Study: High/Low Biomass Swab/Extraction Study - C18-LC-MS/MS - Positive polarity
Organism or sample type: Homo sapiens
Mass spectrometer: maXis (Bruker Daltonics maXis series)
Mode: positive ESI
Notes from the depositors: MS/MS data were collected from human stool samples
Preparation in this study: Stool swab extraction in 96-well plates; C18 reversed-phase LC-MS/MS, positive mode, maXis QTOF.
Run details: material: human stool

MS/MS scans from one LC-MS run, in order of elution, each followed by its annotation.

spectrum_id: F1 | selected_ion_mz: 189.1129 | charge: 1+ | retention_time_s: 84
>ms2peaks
  189.113=1.00 (precursor)
  171.102=0.69 (C9H15O3+ (H2O lost))
  125.096=0.38 (C8H13O+ (CH2O2 + H2O lost))
  97.101=0.23 (C7H13+ (C2H4O4 lost))
  172.107=0.11
  107.084=0.09
  143.106=0.06 (C8H15O2+ (CH2O2 lost))
  153.092=0.06 (C9H13O2+ (2 H2O lost))
  135.080=0.04 (C9H11O+ (3 H2O lost))
  130.086=0.04
Result: [M+H]+, C9H16O4, O=C(O)CCCCCCCC(=O)O, Azelaic acid [level 2] Shorthand FA 9:1;O2. Class: Lipids and lipid-like molecules > Fatty Acyls.

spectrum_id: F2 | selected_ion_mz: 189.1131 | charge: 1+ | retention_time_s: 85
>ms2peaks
  189.113=1.00 (precursor)
  171.102=0.89 (C9H15O3+ (H2O lost))
  125.096=0.72 (C8H13O+ (CH2O2 + H2O lost))
  97.101=0.41 (C7H13+ (C2H4O4 lost))
  101.096=0.26 (C6H13O+ (C3H4O3 lost))
  99.080=0.21 (C6H11O+ (C3H6O3 lost))
  143.105=0.19
  115.075=0.14 (C6H11O2+ (C3H6O2 lost))
  101.072=0.13
  98.104=0.11
Result: Ion formula C9H17O4+; adduct and structure open.

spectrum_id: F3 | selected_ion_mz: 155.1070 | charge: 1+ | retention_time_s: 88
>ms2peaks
  155.106=1.00 (precursor)
  109.101=0.77 (C8H13+ (CH2O2 lost))
  95.086=0.58 (C7H11+ (C2H4O2 lost))
  137.096=0.42 (C9H13O+ (H2O lost))
  119.086=0.30 (C9H11+ (2 H2O lost))
  91.055=0.25 (C7H7+ (C2H8O2 lost))
  101.060=0.18 (C5H9O2+ (C4H6 lost))
  127.110=0.17 (C8H15O+ (CO lost))
  113.062=0.15
  119.063=0.15
Result: Ion formula C9H15O2+; adduct and structure open.

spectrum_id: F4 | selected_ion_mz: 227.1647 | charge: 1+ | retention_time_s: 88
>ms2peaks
  209.153=1.00 (C13H21O2+ (H2O lost))
  227.164=0.60 (precursor)
  127.076=0.53 (C7H11O2+)
  127.111=0.50 (C8H15O+)
  99.045=0.28 (C5H7O2+)
  210.156=0.27
  191.143=0.27 (C13H19O+ (2 H2O lost))
  151.110=0.25
  109.101=0.23 (C8H13+)
  149.058=0.23
Result: Ion formula C13H23O3+; adduct and structure open.

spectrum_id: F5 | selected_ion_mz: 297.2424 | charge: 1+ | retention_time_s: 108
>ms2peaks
  279.232=1.00 (C18H31O2+ (H2O lost))
  97.100=0.37 (C7H13+)
  251.236=0.31 (C17H31O+ (CH2O2 lost))
  135.116=0.27 (C10H15+)
  183.138=0.27 (C11H19O2+)
  280.231=0.26
  233.227=0.25 (C17H29+ (CH2O2 + H2O lost))
  169.159=0.23 (C11H21O+)
  153.129=0.23 (C10H17O+)
  109.103=0.23 (C8H13+)
Result: Ion formula C18H33O3+; adduct and structure open.

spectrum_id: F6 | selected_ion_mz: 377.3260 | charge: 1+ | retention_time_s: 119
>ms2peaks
  195.124=1.00 (C8H19O5+)
  377.327=0.34 (precursor)
  89.059=0.26
  133.086=0.25
  177.111=0.13
  196.127=0.12
  99.116=0.08 (C7H15+)
  151.097=0.08 (C6H15O4+)
  85.100=0.07 (C6H13+)
  183.215=0.06
Result: Ion C21H45O5+, likely [M+H]+ of C21H44O5; structure open. Class: Organooxygen compounds.
Chance of each structure for C21H44O5 [M+H]+: 0.43 2-[2-[2-(2-tridecoxyethoxy)ethoxy]ethoxy]ethanol, CCCCCCCCCCCCCOCCOCCOCCOCCO; 0.05 2-[2-[2-[2-(11-methyldodecoxy)ethoxy]ethoxy]ethoxy]ethanol, CC(C)CCCCCCCCCCOCCOCCOCCOCCO; 0.52 other
